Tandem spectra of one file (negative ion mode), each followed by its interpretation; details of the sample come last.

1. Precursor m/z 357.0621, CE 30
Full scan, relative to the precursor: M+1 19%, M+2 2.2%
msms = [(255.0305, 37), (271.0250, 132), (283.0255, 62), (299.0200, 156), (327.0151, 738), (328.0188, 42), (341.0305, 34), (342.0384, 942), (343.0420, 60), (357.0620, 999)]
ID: C18H13O8-; most likely C18H14O8 as [M-H]-. No structure assigned. Confidence 0.99. tR 741 s.
Candidates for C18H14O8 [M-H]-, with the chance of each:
  Dichotomitin, COc1cc(-c2coc3cc4c(c(O)c3c2=O)OCO4)cc(O)c1OC 0.12
  something else 0.88
Fragment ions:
  357.0620 C18H13O8- precursor
  342.0384 C17H10O8-•

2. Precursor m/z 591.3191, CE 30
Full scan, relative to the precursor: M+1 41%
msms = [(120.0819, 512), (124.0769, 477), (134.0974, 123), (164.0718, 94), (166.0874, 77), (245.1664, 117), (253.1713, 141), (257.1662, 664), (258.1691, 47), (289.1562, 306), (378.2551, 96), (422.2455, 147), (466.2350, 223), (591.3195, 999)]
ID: C33H43N4O6-; most likely C33H44N4O6 as [M-H]-. No structure assigned. Confidence 0.98. tR 742 s.
Candidates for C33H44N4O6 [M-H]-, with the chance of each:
  Urobilinogen, CCC1=C(C)C(Cc2[nH]c(Cc3[nH]c(CC4NC(=O)C(C)=C4CC)c(C)c3CCC(=O)O)c(CCC(=O)O)c2C)NC1=O 0.43
  CCC1=C(C)C(Cc2[nH]c(Cc3[nH]c(CC4NC(=O)C(CC)=C4C)c(C)c3CCC(=O)O)c(CCC(=O)O)c2C)NC1=O 0.06
  something else 0.51
Fragment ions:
  591.3195 C33H43N4O6- precursor
  466.2350 C26H32N3O5- (C7H11NO lost)
  422.2455 C25H32N3O3- (C8H11NO3 lost)
  378.2551 C24H32N3O-
  289.1562 C16H21N2O3-
  257.1662 C16H21N2O-
  253.1713 C17H21N2-
  245.1664 C15H21N2O-
  166.0874 C9H12NO2-
  164.0718 C9H10NO2-
  134.0974 C9H12N-
  124.0769 C7H10NO-
  120.0819 C8H10N-

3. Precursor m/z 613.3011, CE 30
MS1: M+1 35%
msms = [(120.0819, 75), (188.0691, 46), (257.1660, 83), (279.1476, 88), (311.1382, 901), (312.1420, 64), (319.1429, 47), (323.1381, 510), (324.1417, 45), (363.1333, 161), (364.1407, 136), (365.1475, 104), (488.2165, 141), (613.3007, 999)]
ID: C33H42N4NaO6-; most likely C33H44N4O6 as [M+Na-2H]-. No structure assigned. This ion alone may not settle the call. Confidence 0.92. tR 743 s.
Fragment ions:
  613.3007 C33H42N4NaO6- precursor
  488.2165 C26H31N3NaO5- (C7H11NO lost)
  364.1407 C19H21N2NaO4-•
  363.1333 C19H20N2NaO4-
  323.1381 C17H20N2NaO3-
  319.1429 C18H20N2NaO2-
  311.1382 C16H20N2NaO3-
  279.1476 C16H20N2NaO-
  257.1660 C16H21N2O-
  188.0691 C9H11NNaO2-
  120.0819 C8H10N-

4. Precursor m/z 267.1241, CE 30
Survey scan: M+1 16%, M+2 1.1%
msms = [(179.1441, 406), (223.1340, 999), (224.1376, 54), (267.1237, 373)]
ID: C14H19O5-; most likely C14H20O5 as [M-H]-. No structure assigned. Confidence 0.99. tR 744 s.
Candidates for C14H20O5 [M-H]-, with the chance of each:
  CCCCCc1oc(CCC(=O)O)c(C(=O)O)c1C 0.45
  2-(2-carboxyethyl)-4,5-dipropylfuran-3-carboxylic acid, CCCc1oc(CCC(=O)O)c(C(=O)O)c1CCC 0.04
  something else 0.51
Fragment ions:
  267.1237 C14H19O5- precursor
  223.1340 C13H19O3- (CO2 lost)
  179.1441 C12H19O- (C2O4 lost)

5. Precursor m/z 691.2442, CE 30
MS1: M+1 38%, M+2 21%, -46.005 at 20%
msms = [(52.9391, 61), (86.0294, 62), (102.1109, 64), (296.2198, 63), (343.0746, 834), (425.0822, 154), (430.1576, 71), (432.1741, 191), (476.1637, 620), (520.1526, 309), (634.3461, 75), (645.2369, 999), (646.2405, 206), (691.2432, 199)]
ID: No annotation. tR 746 s.

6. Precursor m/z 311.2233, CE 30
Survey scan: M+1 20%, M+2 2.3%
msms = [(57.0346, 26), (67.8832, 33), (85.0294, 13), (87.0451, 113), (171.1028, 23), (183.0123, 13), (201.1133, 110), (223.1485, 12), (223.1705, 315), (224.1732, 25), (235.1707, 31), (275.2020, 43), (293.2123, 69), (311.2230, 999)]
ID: The ion is C18H31O4-. Confidence 1.00. tR 749 s.
Fragment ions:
  311.2230 C18H31O4- precursor
  293.2123 C18H29O3- (H2O lost)
  275.2020 C18H27O2- (2 H2O lost)
  235.1707 C15H23O2- (C3H8O2 lost)
  223.1705 C14H23O2- (C4H8O2 lost)
  201.1133 C10H17O4- (C8H14 lost)
  171.1028 C9H15O3- (C9H16O lost)
  87.0451 C4H7O2-
  57.0346 C3H5O-

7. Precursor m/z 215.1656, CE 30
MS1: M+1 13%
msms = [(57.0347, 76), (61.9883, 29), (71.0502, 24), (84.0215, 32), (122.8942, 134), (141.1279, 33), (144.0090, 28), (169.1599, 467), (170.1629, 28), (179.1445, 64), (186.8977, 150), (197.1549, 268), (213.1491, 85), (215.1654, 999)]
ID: The ion is C12H23O3-. Confidence 1.00. tR 749 s.
Fragment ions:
  215.1654 C12H23O3- precursor
  197.1549 C12H21O2- (H2O lost)
  179.1445 C12H19O- (2 H2O lost)
  169.1599 C11H21O- (CH2O2 lost)
  141.1279 C9H17O- (C3H6O2 lost)
  71.0502 C4H7O- (C8H16O2 lost)
  57.0347 C3H5O- (C9H18O2 lost)

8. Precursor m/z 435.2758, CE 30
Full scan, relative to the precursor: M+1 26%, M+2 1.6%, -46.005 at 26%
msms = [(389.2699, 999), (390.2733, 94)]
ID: The ion is C25H39O6-. Confidence 1.00. tR 751 s.
Fragment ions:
  389.2699 C24H37O4- (CH2O2 lost)

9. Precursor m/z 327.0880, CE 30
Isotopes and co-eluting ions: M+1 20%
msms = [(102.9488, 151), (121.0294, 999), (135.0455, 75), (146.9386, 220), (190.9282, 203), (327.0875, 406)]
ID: The ion is C18H15O6-. Possibly formed in the source. Confidence 0.98. tR 752 s.
Fragment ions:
  327.0875 C18H15O6- precursor
  135.0455 C8H7O2- (C10H8O4 lost)
  121.0294 C7H5O2-

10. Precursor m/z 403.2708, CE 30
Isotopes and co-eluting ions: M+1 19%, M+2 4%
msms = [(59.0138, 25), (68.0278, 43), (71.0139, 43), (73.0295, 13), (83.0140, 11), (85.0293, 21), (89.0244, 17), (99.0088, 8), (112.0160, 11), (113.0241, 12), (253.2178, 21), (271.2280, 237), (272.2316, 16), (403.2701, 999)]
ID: Tentative composition C21H39O7-. Confidence 0.83. tR 752 s.
Fragment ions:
  403.2701 C21H39O7- precursor
  271.2280 C16H31O3- (C5H8O4 lost)
  253.2178 C16H29O2- (C5H10O5 lost)
  113.0241 C5H5O3-
  89.0244 C3H5O3-
  85.0293 C4H5O2-
  83.0140 C4H3O2-
  73.0295 C3H5O2-
  71.0139 C3H3O2-
  59.0138 C2H3O2-

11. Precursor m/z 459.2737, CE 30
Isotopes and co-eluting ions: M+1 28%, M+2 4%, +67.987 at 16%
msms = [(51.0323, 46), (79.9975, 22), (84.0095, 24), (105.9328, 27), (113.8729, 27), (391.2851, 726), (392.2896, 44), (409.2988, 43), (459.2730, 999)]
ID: The ion is C25H40NaO6-. This ion alone may not settle the call. Confidence 0.98. tR 756 s.
Fragment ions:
  459.2730 C25H40NaO6- precursor
  391.2851 C24H39O4- (CHNaO2 lost)

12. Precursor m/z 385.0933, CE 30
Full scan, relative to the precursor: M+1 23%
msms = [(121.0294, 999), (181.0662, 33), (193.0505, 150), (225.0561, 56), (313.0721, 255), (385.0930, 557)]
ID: C20H17O8-; most likely C20H18O8 as [M-H]-. No structure assigned. Confidence 0.89. tR 757 s.
Fragment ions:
  385.0930 C20H17O8- precursor
  313.0721 C17H13O6- (C3H4O2 lost)
  225.0561 C14H9O3- (C6H8O5 lost)
  193.0505 C10H9O4- (C10H8O4 lost)
  121.0294 C7H5O2-

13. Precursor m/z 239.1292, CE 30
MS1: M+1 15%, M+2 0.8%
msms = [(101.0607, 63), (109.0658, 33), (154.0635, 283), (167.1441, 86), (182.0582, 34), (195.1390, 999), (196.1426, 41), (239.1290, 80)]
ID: C13H19O4-; most likely C13H20O4 as [M-H]-. No structure assigned. Confidence 0.99. tR 760 s.
Candidates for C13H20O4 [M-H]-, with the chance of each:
  CC(C)CC(=O)C1=C(O)C(CC(C)C)OC1=O 0.07
  CC(C)(C)C(=O)C1(O)OC(=O)C=C1C(C)(C)C (in silico) 0.07
  something else 0.86
Fragment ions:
  239.1290 C13H19O4- precursor
  195.1390 C12H19O2- (CO2 lost)
  167.1441 C11H19O- (C2O3 lost)
  154.0635 C8H10O3-•
  101.0607 C5H9O2- (C8H10O2 lost)

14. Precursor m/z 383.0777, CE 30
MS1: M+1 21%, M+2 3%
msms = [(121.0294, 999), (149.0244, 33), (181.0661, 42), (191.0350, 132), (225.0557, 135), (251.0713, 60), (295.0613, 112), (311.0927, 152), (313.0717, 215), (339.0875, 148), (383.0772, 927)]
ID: C20H15O8-; most likely C20H16O8 as [M-H]-. No structure assigned. Confidence 0.96. tR 760 s.
Candidates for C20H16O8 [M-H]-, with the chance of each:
  O=C1OCCOC(=O)c2ccc(cc2)C(=O)OCCOC(=O)c2ccc1cc2 0.34
  O=C1OCCOC(=O)c2ccccc2C(=O)OCCOC(=O)c2ccccc21 0.15
  O=C1OCCOC(=O)c2cccc(c2)C(=O)OCCOC(=O)c2cccc1c2 0.09
  something else 0.42
Fragment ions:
  383.0772 C20H15O8- precursor
  339.0875 C19H15O6- (CO2 lost)
  313.0717 C17H13O6- (C3H2O2 lost)
  311.0927 C18H15O5- (C2O3 lost)
  295.0613 C17H11O5- (C3H4O3 lost)
  251.0713 C16H11O3- (C4H4O5 lost)
  225.0557 C14H9O3- (C6H6O5 lost)
  191.0350 C10H7O4- (C10H8O4 lost)
  181.0661 C13H9O-
  121.0294 C7H5O2-

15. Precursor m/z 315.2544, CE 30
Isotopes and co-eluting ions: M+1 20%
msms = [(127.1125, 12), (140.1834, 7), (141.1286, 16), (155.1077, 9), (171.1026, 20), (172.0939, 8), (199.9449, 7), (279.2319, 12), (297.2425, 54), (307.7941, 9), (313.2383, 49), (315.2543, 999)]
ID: [M-H]- of C18H36O4. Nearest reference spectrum 9,10-Dihydroxystearic acid, CCCCCCCCC(O)C(O)CCCCCCCC(=O)O; the fit is partial, so an isomer is as likely. The spectrum does not place double bonds or branches. tR 778 s.
Fragment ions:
  315.2543 C18H35O4- precursor
  297.2425 C18H33O3- (H2O lost)
  279.2319 C18H31O2- (2 H2O lost)
  171.1026 C9H15O3- (C9H20O lost)
  155.1077 C9H15O2- (C9H20O2 lost)
  141.1286 C9H17O- (C9H18O3 lost)
  127.1125 C8H15O- (C10H20O3 lost)

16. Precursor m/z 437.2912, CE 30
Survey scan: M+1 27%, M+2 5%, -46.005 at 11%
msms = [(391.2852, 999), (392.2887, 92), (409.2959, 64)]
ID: The ion is C25H41O6-. Confidence 1.00. tR 779 s.
Fragment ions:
  409.2959 C24H41O5- (CO lost)
  391.2852 C24H39O4- (CH2O2 lost)

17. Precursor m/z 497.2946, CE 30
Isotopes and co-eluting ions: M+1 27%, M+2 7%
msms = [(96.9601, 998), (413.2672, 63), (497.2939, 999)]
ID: C27H45O6S-; most likely C27H46O6S as [M-H]-. No structure assigned. Confidence 0.98. tR 781 s.
Candidates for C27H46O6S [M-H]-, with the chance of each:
  C=C(C)CCCC(COS(=O)(=O)O)C1CCC2C3CCC4C(O)C(O)CCC4(C)C3CCC12C 0.12
  CC(C)CCCC(CO)C1CCC2C3CC=C4C(O)C(OS(=O)(=O)O)CCC4(C)C3CCC12C 0.05
  something else 0.83
Fragment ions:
  497.2939 C27H45O6S- precursor
  96.9601 HO4S-

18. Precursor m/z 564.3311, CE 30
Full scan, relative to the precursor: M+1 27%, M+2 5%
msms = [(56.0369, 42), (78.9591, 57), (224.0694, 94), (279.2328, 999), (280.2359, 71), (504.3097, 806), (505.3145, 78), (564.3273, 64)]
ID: Level 3: LPC 18:2 | C26H50NO7P | [M+HCOO]-. The chain is known only by its carbons and double bonds. tR 785 s.
Fragment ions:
  564.3273 C27H51NO9P- precursor
  504.3097 C25H47NO7P- (C2H4O2 lost)
  279.2328 C18H31O2-
  224.0694 C7H15NO5P-
  78.9591 O3P-

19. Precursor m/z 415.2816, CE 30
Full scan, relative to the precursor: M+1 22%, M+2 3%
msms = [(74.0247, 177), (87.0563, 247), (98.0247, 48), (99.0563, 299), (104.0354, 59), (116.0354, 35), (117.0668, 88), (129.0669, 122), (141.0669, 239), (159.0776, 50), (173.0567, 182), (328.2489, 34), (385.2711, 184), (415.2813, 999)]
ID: C21H39N2O6-; most likely C21H40N2O6 as [M-H]-. No structure assigned. Class: Carboxylic acids and derivatives. Confidence 1.00. tR 786 s.
Candidates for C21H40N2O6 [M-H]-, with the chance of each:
  CCCCCCCCCCCCCC(O)CC(=O)NCC(=O)NC(CO)C(=O)O (in silico) 0.15
  CC(C)CCCCCCCCCCC(O)CC(=O)NCC(=O)NC(CO)C(=O)O (in silico) 0.03
  something else 0.82
Fragment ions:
  415.2813 C21H39N2O6- precursor
  385.2711 C20H37N2O5- (CH2O lost)
  328.2489 C18H34NO4- (C3H5NO2 lost)
  173.0567 C6H9N2O4-
  159.0776 C6H11N2O3-
  141.0669 C6H9N2O2-
  129.0669 C5H9N2O2-
  117.0668 C4H9N2O2-
  116.0354 C4H6NO3-
  104.0354 C3H6NO3-
  99.0563 C4H7N2O-
  98.0247 C4H4NO2-
  87.0563 C3H7N2O-
  74.0247 C2H4NO2-

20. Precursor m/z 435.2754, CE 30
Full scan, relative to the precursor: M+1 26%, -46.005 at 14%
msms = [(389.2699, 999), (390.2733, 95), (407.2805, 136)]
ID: The ion is C25H39O6-. Class: Steroids and steroid derivatives. Confidence 1.00. tR 787 s.
Fragment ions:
  407.2805 C24H39O5- (CO lost)
  389.2699 C24H37O4- (CH2O2 lost)

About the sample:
MS platform: Thermo Scientific Q Exactive Plus
Accession: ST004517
